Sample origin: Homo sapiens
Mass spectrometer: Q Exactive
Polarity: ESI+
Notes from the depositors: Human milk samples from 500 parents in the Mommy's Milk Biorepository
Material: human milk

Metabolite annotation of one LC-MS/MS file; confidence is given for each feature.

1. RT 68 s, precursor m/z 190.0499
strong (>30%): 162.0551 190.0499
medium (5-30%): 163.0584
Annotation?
Likely formula C10H7NO3 ([M+H]+, ion C10H8NO3+). Estimated probability 0.93.
Peaks: 162.0551 = C9H8NO2+ (loss of CO); 190.0499 = C10H8NO3+ (precursor)
Chance of each structure for C10H7NO3 [M+H]+: Kynurenic acid, O=C(O)c1cc(=O)c2ccccc2[nH]1, p=0.41; (8-hydroxyquinolin-2-yl) formate, O=COc1ccc2cccc(O)c2n1, p=0.04; something else, p=0.55

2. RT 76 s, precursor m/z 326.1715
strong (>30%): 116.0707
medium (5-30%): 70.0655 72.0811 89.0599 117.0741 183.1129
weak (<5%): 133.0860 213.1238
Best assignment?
The ion is C15H24N3O5+. Estimated probability 0.97.
Peaks: 70.0655 = C4H8N+; 72.0811 = C4H10N+; 89.0599 = C4H9O2+; 116.0707 = C5H10NO2+; 133.0860 = C6H13O3+; 183.1129 = C9H15N2O2+; 213.1238 = C10H17N2O3+
Chance of each structure: Glu-Val-Pro, CC(C)C(NC(=O)C(N)CCC(=O)O)C(=O)N1CCCC1C(=O)O as [M+H-H2O]+, p=0.10; CC(C)C(NC(=O)C1CCC(=O)N1)C(=O)N1CCCC1C(=O)O as [M+H]+ (in silico), p=0.07; something else, p=0.83

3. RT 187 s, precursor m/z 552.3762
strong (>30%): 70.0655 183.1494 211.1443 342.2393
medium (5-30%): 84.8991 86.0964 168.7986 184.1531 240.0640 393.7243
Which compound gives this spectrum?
Likely formula C28H49N5O6 ([M+H]+, ion C28H50N5O6+). Estimated probability 0.97.
Peaks: 70.0655 = C4H8N+; 86.0964 = C5H12N+; 183.1494 = C10H19N2O+; 211.1443 = C11H19N2O2+; 342.2393 = C17H32N3O4+

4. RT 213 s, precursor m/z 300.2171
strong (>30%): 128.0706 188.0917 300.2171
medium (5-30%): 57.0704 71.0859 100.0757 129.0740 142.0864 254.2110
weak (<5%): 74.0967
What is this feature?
Likely formula C16H29NO4 ([M+H]+, ion C16H30NO4+). Estimated probability 0.97.
Peaks: 57.0704 = C4H9+; 71.0859 = C5H11+; 74.0967 = C4H12N+; 100.0757 = C5H10NO+; 128.0706 = C6H10NO2+; 142.0864 = C7H12NO2+; 188.0917 = C8H14NO4+; 254.2110 = C15H28NO2+ (loss of CH2O2); 300.2171 = C16H30NO4+ (precursor)
Chance of each structure for C16H29NO4 [M+H]+: 4-(2-ethylhexoxy)-4-oxo-2-pyrrolidin-1-ylbutanoic acid, CCCCC(CC)COC(=O)CC(C(=O)O)N1CCCC1, p=0.22; CCCCC(CC)COC(=O)CCN1CCCC1C(=O)O (in silico), p=0.08; something else, p=0.70

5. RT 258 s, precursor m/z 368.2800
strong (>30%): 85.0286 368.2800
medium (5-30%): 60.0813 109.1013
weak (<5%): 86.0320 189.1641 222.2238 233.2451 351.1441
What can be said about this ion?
The ion is C21H38NO4+. Estimated probability 1.00.
Peaks: 60.0813 = C3H10N+; 85.0286 = C4H5O2+; 109.1013 = C8H13+; 189.1641 = C14H21+; 368.2800 = C21H38NO4+ (precursor)

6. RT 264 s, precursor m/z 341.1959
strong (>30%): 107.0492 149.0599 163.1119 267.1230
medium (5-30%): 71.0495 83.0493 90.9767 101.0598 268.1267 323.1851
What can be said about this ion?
The ion is C18H29O6+. Likely class: Benzene and substituted derivatives. Estimated probability 1.00.
Peaks: 71.0495 = C4H7O+; 83.0493 = C5H7O+; 101.0598 = C5H9O2+; 107.0492 = C7H7O+; 149.0599 = C9H9O2+; 163.1119 = C11H15O+; 267.1230 = C14H19O5+ (loss of C4H10O); 323.1851 = C18H27O5+ (loss of H2O)

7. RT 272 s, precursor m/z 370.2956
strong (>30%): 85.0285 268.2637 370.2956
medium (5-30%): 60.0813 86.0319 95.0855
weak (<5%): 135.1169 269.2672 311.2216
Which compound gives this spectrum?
Fragments are those of a acylcarnitine. Mass fits CAR 14:1, C21H39NO4, as [M+H]+.
Peaks: 60.0813 = C3H10N+; 85.0285 = C4H5O2+; 95.0855 = C7H11+; 135.1169 = C10H15+; 268.2637 = C17H34NO+; 311.2216 = C18H31O4+ (loss of C3H9N); 370.2956 = C21H40NO4+ (precursor)

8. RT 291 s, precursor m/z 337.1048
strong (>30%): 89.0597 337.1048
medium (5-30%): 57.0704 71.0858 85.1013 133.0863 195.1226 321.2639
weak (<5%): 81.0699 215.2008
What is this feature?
Best structure, with high confidence: Diethylene glycol dibenzoate, O=C(OCCOCCOC(=O)c1ccccc1)c1ccccc1 (C18H18O5, [M+Na]+). This ion alone may not settle the call. Estimated probability 0.91.
Peaks: 57.0704 = C4H9+; 71.0858 = C5H11+; 81.0699 = C6H9+; 85.1013 = C6H13+; 337.1048 = C18H18NaO5+ (precursor)

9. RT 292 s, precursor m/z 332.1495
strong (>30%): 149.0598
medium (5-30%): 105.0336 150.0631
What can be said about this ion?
Best structure, with high confidence: Diethylene glycol dibenzoate, O=C(OCCOCCOC(=O)c1ccccc1)c1ccccc1 (C18H18O5, [M+NH4]+). Estimated probability 0.97.
Peaks: 105.0336 = C7H5O+ benzoyl; 149.0598 = C9H9O2+ (piece *CCOC(=O)c1ccccc1)
Chance of each structure for C18H18O5 [M+NH4]+: Diethylene glycol dibenzoate, O=C(OCCOCCOC(=O)c1ccccc1)c1ccccc1, p=0.97; something else, p=0.03

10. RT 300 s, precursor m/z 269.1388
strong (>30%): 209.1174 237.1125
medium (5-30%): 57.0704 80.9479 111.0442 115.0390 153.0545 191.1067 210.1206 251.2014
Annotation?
Likely formula C14H20O5 ([M+H]+, ion C14H21O5+). Estimated probability 0.94.
Peaks: 57.0704 = C4H9+; 111.0442 = C6H7O2+; 115.0390 = C5H7O3+; 153.0545 = C8H9O3+; 191.1067 = C12H15O2+ (loss of C2H6O3); 209.1174 = C12H17O3+ (loss of C2H4O2); 237.1125 = C13H17O4+ (loss of CH4O)
Chance of each structure for C14H20O5 [M+H]+: methyl 5-(4,4-dimethyl-2,6-dioxocyclohexyl)-5-oxopentanoate, COC(=O)CCCC(=O)C1C(=O)CC(C)(C)CC1=O, p=0.17; COC(=O)CC1CCOC(=O)C12CC(C)(C)CC2=O, p=0.12; COC(=O)CCC(O)=C1C(=O)CC(C)(C)C(C)C1=O (in silico), p=0.04; something else, p=0.67

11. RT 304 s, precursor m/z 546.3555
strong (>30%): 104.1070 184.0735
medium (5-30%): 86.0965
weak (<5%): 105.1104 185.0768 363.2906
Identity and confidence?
LPC 20:3, C28H52NO7P, [M+H]+; lysophosphatidylcholine by its class-specific fragments. Double-bond position and branching are not determined.
Peaks: 86.0965 = C5H12N+; 104.1070 = C5H14NO+; 184.0735 = C5H15NO4P+; 363.2906 = C23H39O3+

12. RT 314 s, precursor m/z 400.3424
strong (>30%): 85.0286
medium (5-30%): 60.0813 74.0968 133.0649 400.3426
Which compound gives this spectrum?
The ion is C23H46NO4+. Estimated probability 1.00.
Peaks: 60.0813 = C3H10N+; 74.0968 = C4H12N+; 85.0286 = C4H5O2+; 133.0649 = C9H9O+; 400.3426 = C23H46NO4+ (precursor)

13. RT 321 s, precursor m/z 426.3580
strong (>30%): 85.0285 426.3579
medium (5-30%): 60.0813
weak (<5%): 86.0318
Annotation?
Level 3: CAR 18:1 | C25H47NO4 | [M+H]+.
Peaks: 60.0813 = C3H10N+; 85.0285 = C4H5O2+; 426.3579 = C25H48NO4+ (precursor)

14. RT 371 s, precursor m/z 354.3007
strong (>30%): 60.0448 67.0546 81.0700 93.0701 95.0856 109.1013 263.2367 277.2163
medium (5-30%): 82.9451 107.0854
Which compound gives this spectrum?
The ion is C21H40NO3+. Estimated probability 0.97.
Peaks: 67.0546 = C5H7+; 81.0700 = C6H9+; 93.0701 = C7H9+; 95.0856 = C7H11+; 107.0854 = C8H11+; 109.1013 = C8H13+; 263.2367 = C18H31O+ (loss of C3H9NO2); 277.2163 = C18H29O2+ (loss of C3H11NO)

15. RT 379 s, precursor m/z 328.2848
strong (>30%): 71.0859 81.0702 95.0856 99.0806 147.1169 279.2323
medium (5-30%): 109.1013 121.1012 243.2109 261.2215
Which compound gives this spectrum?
The ion is C19H38NO3+. Likely class: Fatty Acyls. Estimated probability 0.99.
Peaks: 71.0859 = C5H11+; 81.0702 = C6H9+; 95.0856 = C7H11+; 99.0806 = C6H11O+; 109.1013 = C8H13+; 121.1012 = C9H13+; 147.1169 = C11H15+; 243.2109 = C18H27+ (loss of CH11NO3); 261.2215 = C18H29O+ (loss of CH9NO2); 279.2323 = C18H31O2+ (loss of CH7NO)

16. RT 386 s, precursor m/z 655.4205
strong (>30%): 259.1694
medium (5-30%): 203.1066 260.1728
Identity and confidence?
No annotation.

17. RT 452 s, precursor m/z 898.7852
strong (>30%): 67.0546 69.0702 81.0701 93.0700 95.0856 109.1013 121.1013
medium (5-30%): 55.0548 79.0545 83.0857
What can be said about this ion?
The ion is C55H105NNaO6+. This ion alone may not settle the call. Estimated probability 0.97.
Peaks: 55.0548 = C4H7+; 67.0546 = C5H7+; 69.0702 = C5H9+; 79.0545 = C6H7+; 81.0701 = C6H9+; 83.0857 = C6H11+; 93.0700 = C7H9+; 95.0856 = C7H11+; 109.1013 = C8H13+; 121.1013 = C9H13+

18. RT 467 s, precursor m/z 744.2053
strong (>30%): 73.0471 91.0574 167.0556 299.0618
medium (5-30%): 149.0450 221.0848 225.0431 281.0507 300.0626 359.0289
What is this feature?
Not annotated.

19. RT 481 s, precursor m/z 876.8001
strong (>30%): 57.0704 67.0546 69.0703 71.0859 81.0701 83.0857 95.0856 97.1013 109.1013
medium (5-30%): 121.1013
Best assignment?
Likely formula C55H102O6 ([M+NH4]+, ion C55H106NO6+). Estimated probability 0.98.
Peaks: 57.0704 = C4H9+; 67.0546 = C5H7+; 69.0703 = C5H9+; 71.0859 = C5H11+; 81.0701 = C6H9+; 83.0857 = C6H11+; 95.0856 = C7H11+; 97.1013 = C7H13+; 109.1013 = C8H13+; 121.1013 = C9H13+

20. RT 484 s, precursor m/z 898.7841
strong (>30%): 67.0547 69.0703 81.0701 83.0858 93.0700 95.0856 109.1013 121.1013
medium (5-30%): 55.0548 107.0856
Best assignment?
The ion is C55H105NNaO6+. This ion alone may not settle the call. Estimated probability 0.96.
Peaks: 55.0548 = C4H7+; 67.0547 = C5H7+; 69.0703 = C5H9+; 81.0701 = C6H9+; 83.0858 = C6H11+; 93.0700 = C7H9+; 95.0856 = C7H11+; 107.0856 = C8H11+; 109.1013 = C8H13+; 121.1013 = C9H13+
